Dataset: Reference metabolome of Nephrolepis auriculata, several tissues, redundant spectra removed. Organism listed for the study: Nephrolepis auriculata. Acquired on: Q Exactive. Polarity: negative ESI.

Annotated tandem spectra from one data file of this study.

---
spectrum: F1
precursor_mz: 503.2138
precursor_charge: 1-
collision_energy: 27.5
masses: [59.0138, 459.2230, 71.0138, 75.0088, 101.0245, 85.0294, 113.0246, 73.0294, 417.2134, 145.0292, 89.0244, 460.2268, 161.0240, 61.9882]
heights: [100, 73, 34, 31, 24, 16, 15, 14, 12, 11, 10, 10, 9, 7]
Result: Fragments: 71.0138 C3H3O2-, 59.0138 C2H3O2-. Likely formula C23H36O12 ([M-H]-, ion C23H35O12-).

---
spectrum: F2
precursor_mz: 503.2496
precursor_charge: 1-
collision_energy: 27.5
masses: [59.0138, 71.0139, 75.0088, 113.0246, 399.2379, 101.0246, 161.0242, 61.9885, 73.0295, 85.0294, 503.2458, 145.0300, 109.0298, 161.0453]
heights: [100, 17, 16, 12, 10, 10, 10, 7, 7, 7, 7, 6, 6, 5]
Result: Peaks explained: 113.0246 C5H5O3-, 75.0088 C2H3O3-, 71.0139 C3H3O2-, 59.0138 C2H3O2-. Likely formula C24H40O11 ([M-H]-, ion C24H39O11-). Likely class: Prenol lipids.

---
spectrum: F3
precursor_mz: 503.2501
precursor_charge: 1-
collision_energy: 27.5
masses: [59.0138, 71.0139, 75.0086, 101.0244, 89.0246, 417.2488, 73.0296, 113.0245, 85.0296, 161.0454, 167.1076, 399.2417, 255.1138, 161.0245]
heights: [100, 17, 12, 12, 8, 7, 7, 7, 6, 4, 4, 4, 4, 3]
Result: Main product ions: 101.0244 C4H5O3-, 75.0086 C2H3O3-, 71.0139 C3H3O2-, 59.0138 C2H3O2-. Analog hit: Salvionoside B | CC1=CC(=O)CC(C)(C)C1C=CC(C)OC1OC(CO)C(O)C(O)C1OC1OCC(O)(CO)C1O | [M-H]- | delta +2.0157 | +H2. Likely C24H40O11, observed as [M-H]-. The link is tentative.

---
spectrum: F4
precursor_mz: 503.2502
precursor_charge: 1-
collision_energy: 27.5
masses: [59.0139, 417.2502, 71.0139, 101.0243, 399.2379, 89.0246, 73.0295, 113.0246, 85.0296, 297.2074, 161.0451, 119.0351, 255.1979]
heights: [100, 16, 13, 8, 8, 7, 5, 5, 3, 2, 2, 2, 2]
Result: Peaks explained: 417.2502 C21H37O8-, 59.0139 C2H3O2-. Likely formula C24H40O11 ([M-H]-, ion C24H39O11-). Likely class: Prenol lipids.

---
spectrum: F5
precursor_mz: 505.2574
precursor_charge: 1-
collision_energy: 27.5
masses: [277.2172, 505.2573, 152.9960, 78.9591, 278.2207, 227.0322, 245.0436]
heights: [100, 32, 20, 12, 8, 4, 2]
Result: Main product ions: 277.2172 C18H29O2-, 152.9960 C3H6O5P-, 78.9591 O3P-. Lipid: LPG 18:3 (C24H43O9P, [M-H]-).

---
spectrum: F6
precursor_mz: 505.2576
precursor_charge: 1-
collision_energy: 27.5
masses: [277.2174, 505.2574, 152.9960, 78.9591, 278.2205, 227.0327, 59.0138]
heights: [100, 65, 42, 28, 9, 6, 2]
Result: Main product ions: 277.2174 C18H29O2-, 152.9960 C3H6O5P-. Lipid: LPG 18:3 (C24H43O9P, [M-H]-). Double-bond position and branching are not determined.

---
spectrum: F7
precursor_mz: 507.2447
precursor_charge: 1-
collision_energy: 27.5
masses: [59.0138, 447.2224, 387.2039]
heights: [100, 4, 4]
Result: Fragment formulas: 387.2039 C19H31O8-, 59.0138 C2H3O2-. Ion formula C23H39O12-; adduct and structure open.

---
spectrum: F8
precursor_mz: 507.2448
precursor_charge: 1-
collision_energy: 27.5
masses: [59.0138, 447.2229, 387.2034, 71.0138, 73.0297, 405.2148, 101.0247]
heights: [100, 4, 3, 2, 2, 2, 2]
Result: Ion formula C23H39O12-; adduct and structure open.

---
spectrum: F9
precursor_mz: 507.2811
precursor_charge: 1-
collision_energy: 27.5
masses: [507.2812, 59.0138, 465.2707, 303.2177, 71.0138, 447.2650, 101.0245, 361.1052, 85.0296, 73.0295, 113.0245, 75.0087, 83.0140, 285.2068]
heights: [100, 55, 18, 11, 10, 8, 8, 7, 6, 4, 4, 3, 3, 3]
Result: Fragments: 465.2707 C22H41O10-, 59.0138 C2H3O2-. Likely formula C24H44O11 ([M-H]-, ion C24H43O11-).

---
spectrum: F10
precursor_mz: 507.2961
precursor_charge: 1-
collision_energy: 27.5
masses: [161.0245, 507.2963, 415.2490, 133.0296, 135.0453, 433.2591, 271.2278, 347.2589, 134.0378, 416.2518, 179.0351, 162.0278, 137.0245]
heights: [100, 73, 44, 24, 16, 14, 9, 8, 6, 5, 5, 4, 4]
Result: Peaks explained: 161.0245 C9H5O3-, 135.0453 C8H7O2-, 133.0296 C8H5O2-. Ion formula C28H43O8-; adduct and structure open.

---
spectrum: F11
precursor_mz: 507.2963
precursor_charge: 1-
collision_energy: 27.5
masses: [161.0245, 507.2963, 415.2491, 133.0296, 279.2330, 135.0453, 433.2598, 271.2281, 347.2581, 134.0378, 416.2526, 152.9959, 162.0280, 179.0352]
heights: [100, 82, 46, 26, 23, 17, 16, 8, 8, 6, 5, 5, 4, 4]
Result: Peaks explained: 415.2491 C25H35O5-, 279.2330 C18H31O2-, 161.0245 C9H5O3-, 133.0296 C8H5O2-. Ion formula C28H43O8-; adduct and structure open.

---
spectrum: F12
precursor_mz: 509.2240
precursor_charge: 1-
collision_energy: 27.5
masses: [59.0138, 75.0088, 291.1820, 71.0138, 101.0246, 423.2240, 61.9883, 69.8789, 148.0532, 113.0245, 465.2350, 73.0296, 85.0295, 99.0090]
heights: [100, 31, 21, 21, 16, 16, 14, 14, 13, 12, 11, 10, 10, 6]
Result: Peaks explained: 75.0088 C2H3O3-, 59.0138 C2H3O2-. Ion formula C22H37O13-; adduct and structure open.

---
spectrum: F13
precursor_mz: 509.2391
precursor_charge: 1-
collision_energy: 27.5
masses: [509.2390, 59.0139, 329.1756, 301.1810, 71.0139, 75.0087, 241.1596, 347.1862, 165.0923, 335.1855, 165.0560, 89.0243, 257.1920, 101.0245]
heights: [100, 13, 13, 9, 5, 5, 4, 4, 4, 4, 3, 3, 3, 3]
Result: Peaks explained: 301.1810 C19H25O3-, 241.1596 C17H21O-, 165.0923 C10H13O2-, 75.0087 C2H3O3-, 71.0139 C3H3O2-, 59.0139 C2H3O2-. Likely formula C26H38O10 ([M-H]-, ion C26H37O10-).

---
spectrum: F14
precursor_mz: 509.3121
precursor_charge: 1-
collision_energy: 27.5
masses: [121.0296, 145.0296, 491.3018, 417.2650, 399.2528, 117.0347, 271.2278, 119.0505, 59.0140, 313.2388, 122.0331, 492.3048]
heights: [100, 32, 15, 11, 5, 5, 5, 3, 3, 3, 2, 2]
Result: Main product ions: 491.3018 C28H43O7-, 145.0296 C9H5O2-, 121.0296 C7H5O2-. Likely formula C28H46O8 ([M-H]-, ion C28H45O8-).
Structure candidates for C28H46O8 [M-H]-, most likely first: O=C(CCCCCCCCCCCCCCCOC(=O)CC(O)c1ccc(O)cc1)OCC(O)CO (in silico): 0.21; none of these: 0.79

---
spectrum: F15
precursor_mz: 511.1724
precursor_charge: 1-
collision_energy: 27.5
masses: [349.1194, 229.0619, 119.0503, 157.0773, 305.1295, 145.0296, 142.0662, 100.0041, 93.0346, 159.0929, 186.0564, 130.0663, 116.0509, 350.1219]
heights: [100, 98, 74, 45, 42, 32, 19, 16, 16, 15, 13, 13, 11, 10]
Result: Fragment formulas: 349.1194 C20H17N2O4-, 229.0619 C12H9N2O3-. Likely formula C26H28N2O9 ([M-H]-, ion C26H27N2O9-).
Structure candidates for C26H28N2O9 [M-H]-, most likely first: O=C(C=Cc1ccc(OC2OC(CO)C(O)C(O)C2O)cc1)NC(Cc1c[nH]c2ccccc12)C(=O)O (in silico): 0.12; none of these: 0.88

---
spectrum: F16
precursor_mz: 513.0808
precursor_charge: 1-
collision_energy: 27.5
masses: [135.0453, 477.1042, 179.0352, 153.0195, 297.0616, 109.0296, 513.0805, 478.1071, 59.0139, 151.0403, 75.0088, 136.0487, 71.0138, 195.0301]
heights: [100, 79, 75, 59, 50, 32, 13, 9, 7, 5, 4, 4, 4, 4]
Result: Fragments: 477.1042 C22H21O12-, 297.0616 C13H13O8-, 179.0352 C9H7O4-, 153.0195 C7H5O4-, 135.0453 C8H7O2-, 109.0296 C6H5O2-. Likely formula C22H22O12 ([M+Cl]-, ion C22H22ClO12-).

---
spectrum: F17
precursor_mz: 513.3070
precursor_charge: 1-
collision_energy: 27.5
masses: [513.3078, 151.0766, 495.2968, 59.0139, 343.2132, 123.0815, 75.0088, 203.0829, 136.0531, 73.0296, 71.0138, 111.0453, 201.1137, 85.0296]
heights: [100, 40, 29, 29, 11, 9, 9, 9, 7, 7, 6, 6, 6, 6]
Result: Fragments: 495.2968 C27H43O8-, 151.0766 C9H11O2-, 59.0139 C2H3O2-. Likely formula C27H46O9 ([M-H]-, ion C27H45O9-).

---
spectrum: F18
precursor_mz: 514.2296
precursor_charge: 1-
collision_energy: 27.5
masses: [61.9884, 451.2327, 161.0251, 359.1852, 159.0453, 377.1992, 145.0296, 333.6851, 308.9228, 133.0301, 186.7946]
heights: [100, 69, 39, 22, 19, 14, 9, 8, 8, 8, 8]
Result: Assigned ions: 359.1852 C19H26F3O3-, 159.0453 C10H7O2-. Precursor ion composition C23H31F3N5O5-; no structure assigned.

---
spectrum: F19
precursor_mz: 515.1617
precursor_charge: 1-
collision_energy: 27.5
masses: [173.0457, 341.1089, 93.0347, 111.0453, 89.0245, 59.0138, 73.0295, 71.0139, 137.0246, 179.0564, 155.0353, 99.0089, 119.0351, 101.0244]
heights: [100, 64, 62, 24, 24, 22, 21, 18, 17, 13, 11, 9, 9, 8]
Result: Fragments: 173.0457 C7H9O5-, 111.0453 C6H7O2-, 93.0347 C6H5O-. Ion formula C19H31O16-; adduct and structure open.

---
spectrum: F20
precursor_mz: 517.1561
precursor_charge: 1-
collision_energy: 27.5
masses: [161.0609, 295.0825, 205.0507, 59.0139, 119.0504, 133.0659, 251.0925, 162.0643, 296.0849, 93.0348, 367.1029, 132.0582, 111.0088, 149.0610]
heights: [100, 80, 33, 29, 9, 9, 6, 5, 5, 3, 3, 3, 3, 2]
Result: Ion formula C22H29O14-; adduct and structure open.

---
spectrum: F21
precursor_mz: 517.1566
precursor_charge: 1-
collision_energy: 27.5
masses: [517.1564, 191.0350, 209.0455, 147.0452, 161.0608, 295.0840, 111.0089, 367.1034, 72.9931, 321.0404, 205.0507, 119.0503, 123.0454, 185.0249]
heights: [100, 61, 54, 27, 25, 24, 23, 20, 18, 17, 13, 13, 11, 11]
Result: Assigned ions: 209.0455 C10H9O5-, 191.0350 C10H7O4-, 147.0452 C9H7O2-. Likely formula C22H30O14 ([M-H]-, ion C22H29O14-).

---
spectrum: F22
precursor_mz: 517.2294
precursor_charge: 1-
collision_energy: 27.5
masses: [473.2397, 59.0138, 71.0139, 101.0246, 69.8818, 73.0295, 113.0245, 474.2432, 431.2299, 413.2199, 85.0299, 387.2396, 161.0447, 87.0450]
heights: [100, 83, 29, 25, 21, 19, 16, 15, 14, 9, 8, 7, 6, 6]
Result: Fragment formulas: 473.2397 C23H37O10-, 71.0139 C3H3O2-, 59.0138 C2H3O2-. Ion formula C24H37O12-; adduct and structure open.

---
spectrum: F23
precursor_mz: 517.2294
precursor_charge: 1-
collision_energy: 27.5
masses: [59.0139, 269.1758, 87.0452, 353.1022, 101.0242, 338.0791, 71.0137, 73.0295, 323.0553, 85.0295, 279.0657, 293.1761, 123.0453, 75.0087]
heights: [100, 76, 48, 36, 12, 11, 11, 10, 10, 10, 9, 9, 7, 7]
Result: Fragments: 269.1758 C15H25O4-, 101.0242 C4H5O3-, 87.0452 C4H7O2-, 73.0295 C3H5O2-, 71.0137 C3H3O2-, 59.0139 C2H3O2-. Likely formula C24H38O12 ([M-H]-, ion C24H37O12-).

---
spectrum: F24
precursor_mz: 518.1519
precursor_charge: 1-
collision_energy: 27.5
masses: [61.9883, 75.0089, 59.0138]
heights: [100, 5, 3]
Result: The ion is best explained as C21H28NO14-.

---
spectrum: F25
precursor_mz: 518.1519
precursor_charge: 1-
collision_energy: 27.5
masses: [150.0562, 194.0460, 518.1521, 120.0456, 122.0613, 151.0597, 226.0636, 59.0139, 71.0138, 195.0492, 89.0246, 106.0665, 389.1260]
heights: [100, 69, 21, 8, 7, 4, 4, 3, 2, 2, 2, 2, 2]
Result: Assigned ions: 194.0460 C9H8NO4-, 150.0562 C8H8NO2-. Ion formula C21H28NO14-; adduct and structure open.

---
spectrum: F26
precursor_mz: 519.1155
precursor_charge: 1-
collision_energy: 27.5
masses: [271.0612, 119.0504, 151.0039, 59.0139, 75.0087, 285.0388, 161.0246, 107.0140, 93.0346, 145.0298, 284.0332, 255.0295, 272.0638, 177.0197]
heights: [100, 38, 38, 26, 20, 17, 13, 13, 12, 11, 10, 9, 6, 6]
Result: Fragments: 271.0612 C15H11O5-, 161.0246 C9H5O3-, 119.0504 C8H7O-, 93.0346 C6H5O-, 75.0087 C2H3O3-, 59.0139 C2H3O2-. Likely formula C24H24O13 ([M-H]-, ion C24H23O13-).
Structure candidates for C24H24O13 [M-H]-, most likely first: O=C(O)CC(=O)OCC1OC(Oc2cc(O)c3c(c2)OC(c2ccc(O)cc2)CC3=O)C(O)C(O)C1O: 0.22; O=C(O)CC(=O)OCC1OC(Oc2ccc(C3CC(=O)c4c(O)cc(O)cc4O3)cc2)C(O)C(O)C1O (in silico): 0.03; none of these: 0.75

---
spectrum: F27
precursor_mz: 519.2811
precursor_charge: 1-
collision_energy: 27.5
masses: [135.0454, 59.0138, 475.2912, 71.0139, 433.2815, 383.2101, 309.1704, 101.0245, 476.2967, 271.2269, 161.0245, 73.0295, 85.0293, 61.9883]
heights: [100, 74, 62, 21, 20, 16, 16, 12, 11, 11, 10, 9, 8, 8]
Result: Likely formula C25H44O11 ([M-H]-, ion C25H43O11-).
Structure candidates for C25H44O11 [M-H]-, most likely first: O=C(O)CCCCCCCCCCCCCCCOC1OC(COC(=O)CC(=O)O)C(O)C(O)C1O (in silico): 0.12; none of these: 0.88

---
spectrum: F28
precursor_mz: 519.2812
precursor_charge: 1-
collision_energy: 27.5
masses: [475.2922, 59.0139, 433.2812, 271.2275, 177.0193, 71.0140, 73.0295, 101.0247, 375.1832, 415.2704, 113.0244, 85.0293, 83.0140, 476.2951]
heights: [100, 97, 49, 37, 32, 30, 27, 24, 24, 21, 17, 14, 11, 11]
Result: Assigned ions: 475.2922 C24H43O9-, 433.2812 C22H41O8-, 59.0139 C2H3O2-. Likely formula C25H44O11 ([M-H]-, ion C25H43O11-).
Structure candidates for C25H44O11 [M-H]-, most likely first: O=C(O)CCCCCCCCCCCCCCCOC1OC(COC(=O)CC(=O)O)C(O)C(O)C1O (in silico): 0.12; none of these: 0.88

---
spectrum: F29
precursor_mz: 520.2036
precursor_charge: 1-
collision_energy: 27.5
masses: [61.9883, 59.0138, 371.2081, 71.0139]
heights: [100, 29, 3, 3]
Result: Formula only (level 4): ion C22H34NO13-; adduct uncertain.

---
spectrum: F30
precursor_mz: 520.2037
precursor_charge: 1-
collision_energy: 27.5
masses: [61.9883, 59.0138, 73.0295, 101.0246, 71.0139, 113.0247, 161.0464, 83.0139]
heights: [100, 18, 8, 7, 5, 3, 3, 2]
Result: Fragments: 101.0246 C4H5O3-, 73.0295 C3H5O2-, 59.0138 C2H3O2-. Formula only (level 4): ion C22H34NO13-; adduct uncertain.

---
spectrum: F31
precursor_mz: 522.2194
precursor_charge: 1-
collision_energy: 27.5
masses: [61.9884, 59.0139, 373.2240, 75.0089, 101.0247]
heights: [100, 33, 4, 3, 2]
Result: Fragments: 373.2240 C19H33O7-, 59.0139 C2H3O2-. Precursor ion composition C22H36NO13-; no structure assigned.

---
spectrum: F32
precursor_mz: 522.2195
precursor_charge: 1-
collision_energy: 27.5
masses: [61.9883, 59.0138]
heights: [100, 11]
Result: Formula only (level 4): ion C22H36NO13-; adduct uncertain.

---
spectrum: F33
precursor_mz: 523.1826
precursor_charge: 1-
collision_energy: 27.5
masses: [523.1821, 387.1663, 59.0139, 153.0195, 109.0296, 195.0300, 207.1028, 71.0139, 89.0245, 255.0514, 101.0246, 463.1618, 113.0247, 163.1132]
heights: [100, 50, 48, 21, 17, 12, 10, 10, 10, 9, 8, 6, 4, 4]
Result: Fragment formulas: 387.1663 C18H27O9-, 153.0195 C7H5O4-, 59.0139 C2H3O2-. Ion formula C25H31O12-; adduct and structure open. Likely class: Fatty Acyls.
